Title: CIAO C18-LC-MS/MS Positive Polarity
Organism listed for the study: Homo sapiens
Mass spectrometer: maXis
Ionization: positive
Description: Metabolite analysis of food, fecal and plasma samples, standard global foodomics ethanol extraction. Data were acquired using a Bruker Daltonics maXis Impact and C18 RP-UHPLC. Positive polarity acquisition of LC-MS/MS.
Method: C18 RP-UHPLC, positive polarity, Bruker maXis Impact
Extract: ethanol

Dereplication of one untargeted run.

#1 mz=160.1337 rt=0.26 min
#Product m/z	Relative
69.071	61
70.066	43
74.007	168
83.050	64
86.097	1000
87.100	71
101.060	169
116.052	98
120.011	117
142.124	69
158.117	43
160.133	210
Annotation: Ion formula C8H18NO2+; adduct and structure open. Estimated probability 1.00.
Assigned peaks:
- 160.133: precursor
- 142.124: C8H16NO+
- 101.060: C5H9O2+
- 86.097: C5H12N+
- 83.050: C5H7O+
- 70.066: C4H8N+
- 69.071: C5H9+

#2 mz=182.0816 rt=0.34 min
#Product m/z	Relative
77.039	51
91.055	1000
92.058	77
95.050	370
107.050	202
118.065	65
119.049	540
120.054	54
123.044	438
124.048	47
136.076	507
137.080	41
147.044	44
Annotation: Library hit: Tyrosine; C9H11NO3; [M+H]+; O=C(O)C(N)Cc1ccc(O)cc1.
Assigned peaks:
- 147.044: C9H7O2+
- 136.076: C8H10NO+ tyrosine immonium
- 119.049: C8H7O+
- 118.065: C8H8N+
- 107.050: C7H7O+ hydroxybenzyl
- 95.050: C6H7O+
- 91.055: C7H7+ benzyl/tropylium
- 77.039: C6H5+ phenyl

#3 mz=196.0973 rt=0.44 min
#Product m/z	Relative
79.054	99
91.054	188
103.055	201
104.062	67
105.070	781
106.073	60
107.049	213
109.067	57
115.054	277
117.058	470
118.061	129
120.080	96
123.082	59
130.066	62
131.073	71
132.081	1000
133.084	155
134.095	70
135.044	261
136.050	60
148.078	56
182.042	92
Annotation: Likely formula C10H13NO3 ([M+H]+, ion C10H14NO3+). Estimated probability 0.96.
Structure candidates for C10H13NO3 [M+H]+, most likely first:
- 2-amino-3-[3-(hydroxymethyl)phenyl]propanoic acid, NC(Cc1cccc(CO)c1)C(=O)O, p=0.38
- 2-[(2-hydroxy-2-phenylethyl)amino]acetic acid, O=C(O)CNCC(O)c1ccccc1, p=0.03
- none of these, p=0.59
Assigned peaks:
- 135.044: C8H7O2+
- 132.081: C9H10N+
- 130.066: C9H8N+
- 120.080: C8H10N+
- 117.058: C8H7N+•
- 115.054: C9H7+
- 107.049: C7H7O+
- 105.070: C8H9+
- 103.055: C8H7+
- 91.054: C7H7+
- 79.054: C6H7+

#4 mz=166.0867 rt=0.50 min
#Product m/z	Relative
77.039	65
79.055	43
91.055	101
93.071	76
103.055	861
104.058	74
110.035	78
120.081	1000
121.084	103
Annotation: Level 2: Phenylalanine | C9H11NO2 | [M+H]+ | NC(Cc1ccccc1)C(=O)O.
Assigned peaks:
- 120.081: C8H10N+ phenylalanine immonium
- 103.055: C8H7+
- 93.071: C7H9+
- 91.055: C7H7+ benzyl/tropylium
- 79.055: C6H7+

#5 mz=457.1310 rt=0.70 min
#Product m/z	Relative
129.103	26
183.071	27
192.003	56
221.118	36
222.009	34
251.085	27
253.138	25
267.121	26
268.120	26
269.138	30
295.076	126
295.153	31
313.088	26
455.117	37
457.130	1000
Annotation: No confident match or formula.

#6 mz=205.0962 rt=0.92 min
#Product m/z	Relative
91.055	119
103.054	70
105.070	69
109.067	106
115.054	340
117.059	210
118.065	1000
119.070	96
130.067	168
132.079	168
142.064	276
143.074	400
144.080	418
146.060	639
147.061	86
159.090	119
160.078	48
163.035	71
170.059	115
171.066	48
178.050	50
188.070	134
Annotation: Tryptophan, C11H12N2O2, [M+H]+, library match (level 2). SMILES NC(Cc1c[nH]c2ccccc12)C(=O)O.
Assigned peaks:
- 188.070: C11H10NO2+
- 170.059: C11H8NO+
- 146.060: C9H8NO+
- 144.080: C10H10N+
- 143.074: C10H9N+•
- 118.065: C8H8N+
- 115.054: C9H7+
- 91.055: C7H7+

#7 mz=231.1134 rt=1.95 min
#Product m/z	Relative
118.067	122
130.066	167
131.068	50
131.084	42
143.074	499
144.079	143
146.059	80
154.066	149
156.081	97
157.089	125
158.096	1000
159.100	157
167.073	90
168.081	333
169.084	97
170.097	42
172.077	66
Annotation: C13H14N2O2, seen as [M+H]+. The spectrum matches Tetrahydroharman-3-carboxylic acid, CC1NC(C(=O)O)Cc2c1[nH]c1ccccc21 (MSI level 2).
Assigned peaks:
- 170.097: C12H12N+
- 168.081: C12H10N+
- 158.096: C11H12N+
- 157.089: C11H11N+•
- 156.081: C11H10N+
- 154.066: C11H8N+
- 146.059: C9H8NO+
- 143.074: C10H9N+•
- 130.066: C9H8N+ indolylmethyl (quinolinium)

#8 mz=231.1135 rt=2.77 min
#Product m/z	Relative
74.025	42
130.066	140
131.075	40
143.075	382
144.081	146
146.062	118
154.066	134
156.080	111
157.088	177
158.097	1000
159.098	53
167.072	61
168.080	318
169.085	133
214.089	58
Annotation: [M+H]+ of Tetrahydroharman-3-carboxylic acid (C13H14N2O2); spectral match. CC1NC(C(=O)O)Cc2c1[nH]c1ccccc21 Regioisomers cannot be ruled out by MS2.
Assigned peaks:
- 168.080: C12H10N+
- 158.097: C11H12N+
- 157.088: C11H11N+•
- 154.066: C11H8N+
- 144.081: C10H10N+
- 130.066: C9H8N+ indolylmethyl (quinolinium)
- 74.025: C2H4NO2+
